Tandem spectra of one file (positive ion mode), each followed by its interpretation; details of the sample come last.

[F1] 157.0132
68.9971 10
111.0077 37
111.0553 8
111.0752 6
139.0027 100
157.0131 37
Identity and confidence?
Composition C6H5O5+; not identified further. Possibly formed in the source.
Annotated peaks: m/z 157.0131 C6H5O5+ (precursor); m/z 111.0077 C5H3O3+ (loss of CH2O2); m/z 68.9971 C3HO2+ (loss of C3H4O3)

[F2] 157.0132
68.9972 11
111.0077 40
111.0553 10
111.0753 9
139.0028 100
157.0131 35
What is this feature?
Composition C6H5O5+; not identified further. Possibly formed in the source.
Annotated peaks: m/z 157.0131 C6H5O5+ (precursor); m/z 111.0077 C5H3O3+ (loss of CH2O2); m/z 68.9972 C3HO2+ (loss of C3H4O3)

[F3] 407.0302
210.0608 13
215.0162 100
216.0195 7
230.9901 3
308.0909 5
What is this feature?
Formula C18H9F3N2O4S ([M+H]+), rings plus double bonds: 14. No structure assigned.
Annotated peaks: m/z 215.0162 C12H7O2S+
